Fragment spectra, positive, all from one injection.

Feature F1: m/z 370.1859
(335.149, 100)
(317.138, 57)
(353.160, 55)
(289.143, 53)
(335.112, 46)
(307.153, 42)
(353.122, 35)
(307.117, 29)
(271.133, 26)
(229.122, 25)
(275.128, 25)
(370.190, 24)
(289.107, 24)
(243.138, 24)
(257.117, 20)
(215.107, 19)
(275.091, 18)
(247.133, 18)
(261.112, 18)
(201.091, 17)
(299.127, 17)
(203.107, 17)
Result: Ion C18H28NO7+, likely [M+NH4]+ of C18H24O7; structure open. Confidence 0.98. It comes off at 5.2 min.

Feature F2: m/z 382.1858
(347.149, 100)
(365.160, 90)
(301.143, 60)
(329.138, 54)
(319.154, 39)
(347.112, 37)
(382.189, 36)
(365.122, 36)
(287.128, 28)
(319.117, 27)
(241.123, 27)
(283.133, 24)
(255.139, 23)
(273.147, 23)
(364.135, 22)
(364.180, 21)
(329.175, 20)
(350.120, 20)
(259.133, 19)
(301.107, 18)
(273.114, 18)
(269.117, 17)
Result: Assigned ions: 365.160 C19H25O7+, 347.149 C19H23O6+, 329.138 C19H21O5+, 301.143 C18H21O4+. Ion C19H28NO7+, likely [M+NH4]+ of C19H24O7; structure open. Confidence 0.95. It comes off at 5.3 min.

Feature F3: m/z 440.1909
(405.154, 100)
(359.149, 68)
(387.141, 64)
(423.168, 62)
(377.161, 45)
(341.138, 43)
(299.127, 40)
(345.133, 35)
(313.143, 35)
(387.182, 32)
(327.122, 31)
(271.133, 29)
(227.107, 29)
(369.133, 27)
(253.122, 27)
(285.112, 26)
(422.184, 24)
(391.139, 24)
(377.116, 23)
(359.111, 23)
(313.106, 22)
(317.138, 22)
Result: Ion C21H30NO9+, likely [M+NH4]+ of C21H26O9; structure open. Confidence 0.94. It comes off at 5.1 min.

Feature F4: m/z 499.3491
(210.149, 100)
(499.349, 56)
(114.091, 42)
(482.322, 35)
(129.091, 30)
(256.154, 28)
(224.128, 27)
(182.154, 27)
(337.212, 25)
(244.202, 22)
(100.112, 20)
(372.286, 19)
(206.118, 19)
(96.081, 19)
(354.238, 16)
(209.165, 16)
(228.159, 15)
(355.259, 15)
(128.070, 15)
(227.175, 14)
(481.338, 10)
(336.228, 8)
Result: Fragment formulas: 482.322 C25H44N3O6+, 256.154 C13H22NO4+, 224.128 C12H18NO3+, 210.149 C12H20NO2+, 129.091 C7H13O2+, 114.091 C6H12NO+. Ion C25H47N4O6+, likely [M+H]+ of C25H46N4O6; structure open. Likely class: Fatty Acyls. Confidence 1.00. It comes off at 5.3 min.

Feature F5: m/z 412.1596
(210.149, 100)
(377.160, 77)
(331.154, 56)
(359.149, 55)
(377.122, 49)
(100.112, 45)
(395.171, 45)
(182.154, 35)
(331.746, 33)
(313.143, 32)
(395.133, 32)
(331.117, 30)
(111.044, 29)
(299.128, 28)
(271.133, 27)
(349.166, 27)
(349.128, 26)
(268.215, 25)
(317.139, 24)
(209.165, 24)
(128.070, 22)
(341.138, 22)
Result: Ion formula C19H26NO9+; adduct and structure open. Confidence 0.91. It comes off at 5.1 min.

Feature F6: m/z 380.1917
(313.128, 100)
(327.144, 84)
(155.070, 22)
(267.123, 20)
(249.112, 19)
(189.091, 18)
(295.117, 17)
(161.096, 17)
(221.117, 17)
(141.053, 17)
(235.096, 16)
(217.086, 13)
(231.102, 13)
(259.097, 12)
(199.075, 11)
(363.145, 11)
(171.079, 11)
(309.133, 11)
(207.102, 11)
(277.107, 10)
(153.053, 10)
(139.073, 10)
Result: Ion C16H30NO9+, likely [M+NH4]+ of C16H26O9; structure open. Confidence 0.97. It comes off at 5.1 min.

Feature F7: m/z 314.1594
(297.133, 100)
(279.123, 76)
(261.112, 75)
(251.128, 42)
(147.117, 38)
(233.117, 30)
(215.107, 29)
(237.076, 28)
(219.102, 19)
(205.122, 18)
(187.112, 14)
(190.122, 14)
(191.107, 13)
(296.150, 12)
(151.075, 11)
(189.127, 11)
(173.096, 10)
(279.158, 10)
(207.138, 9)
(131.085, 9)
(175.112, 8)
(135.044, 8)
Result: Fragment formulas: 297.133 C15H21O6+, 279.123 C15H19O5+, 261.112 C15H17O4+, 251.128 C14H19O4+. Ion C15H24NO6+, likely [M+NH4]+ of C15H20O6; structure open. Confidence 0.99. It comes off at 5.2 min.

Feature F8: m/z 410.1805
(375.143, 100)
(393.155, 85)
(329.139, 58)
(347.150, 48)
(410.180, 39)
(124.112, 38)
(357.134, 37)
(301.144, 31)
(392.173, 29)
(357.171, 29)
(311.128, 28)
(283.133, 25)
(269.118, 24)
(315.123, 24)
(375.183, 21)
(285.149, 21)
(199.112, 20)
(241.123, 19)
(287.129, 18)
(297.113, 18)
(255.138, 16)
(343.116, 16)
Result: Ion formula C20H28NO8+; adduct and structure open. Confidence 1.00. It comes off at 5.1 min.

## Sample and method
Source given for the study: environmental samples
Acquired on: Q Exactive
Extract: solid phase extraction (PPL), methanol
Method: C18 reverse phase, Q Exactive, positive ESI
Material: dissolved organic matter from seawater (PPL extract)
Dataset: Lab ETNP 2017 and 2018
Repository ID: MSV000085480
